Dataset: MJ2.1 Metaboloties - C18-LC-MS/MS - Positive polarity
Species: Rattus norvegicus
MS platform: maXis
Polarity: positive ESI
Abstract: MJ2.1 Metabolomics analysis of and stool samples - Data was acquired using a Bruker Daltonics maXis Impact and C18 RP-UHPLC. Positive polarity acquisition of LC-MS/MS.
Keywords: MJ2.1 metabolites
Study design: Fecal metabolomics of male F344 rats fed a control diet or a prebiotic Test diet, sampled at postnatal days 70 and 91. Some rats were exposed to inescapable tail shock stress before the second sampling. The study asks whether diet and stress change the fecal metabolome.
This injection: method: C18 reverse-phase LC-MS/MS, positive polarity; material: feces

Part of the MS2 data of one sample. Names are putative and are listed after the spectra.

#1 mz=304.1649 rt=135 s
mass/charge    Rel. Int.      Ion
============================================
304.1651       10             C16H22N3O3+ (precursor)
287.1387       31             C16H19N2O3+ (loss of NH3)
261.0324       4
205.0974       60             C11H13N2O2+ (loss of C5H9NO)
188.0706       79             C11H10NO2+
170.0601       10             C11H8NO+
159.0918       69             C10H11N2+
146.0598       6              C9H8NO+
144.1019       8              C7H14NO2+
144.0808       24             C10H10N+
132.0809       9              C9H10N+
130.0654       5              C9H8N+
120.0814       6              C8H10N+
86.0966        9              C5H12N+
84.0813        9              C5H10N+
72.0811        100            C4H10N+
55.0547        7              C4H7+
#2 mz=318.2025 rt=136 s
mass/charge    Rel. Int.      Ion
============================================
219.1344       39             C9H19N2O4+ (loss of C5H9NO)
187.1082       30             C8H15N2O3+
173.1293       11             C8H17N2O2+
159.1129       59             C7H15N2O2+
158.1174       10             C8H16NO2+
132.1021       21             C6H14NO2+
129.1019       7              C6H13N2O+
86.0967        35             C5H12N+
84.0810        7              C5H10N+
84.0446        7              C4H6NO+
72.0811        100            C4H10N+
60.0450        8              C2H6NO+
55.0546        6              C4H7+
#3 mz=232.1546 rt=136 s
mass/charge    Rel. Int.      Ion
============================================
232.1548       11             C11H22NO4+ (precursor)
214.1441       6              C11H20NO3+ (loss of H2O)
186.1491       94             C10H20NO2+ (loss of CH2O2)
169.1418       7
168.1385       100            C10H18NO+ (loss of CH2O2 + H2O)
86.0966        27             C5H12N+
72.0811        23             C4H10N+
56.0500        5              C3H6N+
#4 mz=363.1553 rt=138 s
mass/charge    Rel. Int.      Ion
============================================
363.1559       100            C18H23N2O6+ (precursor)
345.1446       38             C18H21N2O5+ (loss of H2O)
339.0776       15
327.1334       8              C18H19N2O4+ (loss of 2 H2O)
303.1337       10             C16H19N2O4+ (loss of C2H4O2)
195.0895       38             C10H13NO3+•
157.0975       7              C7H13N2O2+
152.1075       7              C9H14NO+
150.0914       28             C9H12NO+
129.1023       8              C6H13N2O+
93.9869        6
86.0966        45             C5H12N+
72.0812        56             C4H10N+
70.0656        34             C4H8N+
65.0494        6
55.9868        5
#5 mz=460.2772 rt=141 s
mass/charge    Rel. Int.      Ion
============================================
314.2070       9              C15H28N3O4+
260.1605       56             C11H22N3O4+
243.1336       8              C11H19N2O4+
201.1232       48             C9H17N2O3+
173.1286       75             C8H17N2O2+
147.0765       100            C5H11N2O3+
130.0499       34             C5H8NO3+
86.0966        88             C5H12N+
84.0446        7              C4H6NO+

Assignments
1 (304.1649): C16H21N3O3, [M+H]+: Val-trp or an isomer (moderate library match). CC(C)C(N)C(=O)NC(Cc1c[nH]c2ccccc12)C(=O)O
2 (318.2025): Likely formula C14H27N3O5 ([M+H]+, ion C14H28N3O5+). Class: Polypeptides.
Candidates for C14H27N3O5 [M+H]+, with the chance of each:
- 0.30 Val-Ser-Leu, CC(C)CC(NC(=O)C(CO)NC(=O)C(N)C(C)C)C(=O)O
- 0.09 Val-Ser-Ile, CCC(C)C(NC(=O)C(CO)NC(=O)C(N)C(C)C)C(=O)O
- 0.61 not listed
3 (232.1546): Ion formula C11H22NO4+; adduct and structure open. Class: Carboxylic acids and derivatives.
4 (363.1553): Best ion formula, uncertain: C18H23N2O6+. Another ion of the same compound would help confirm this.
5 (460.2772): Likely formula C20H37N5O7 ([M+H]+, ion C20H38N5O7+).
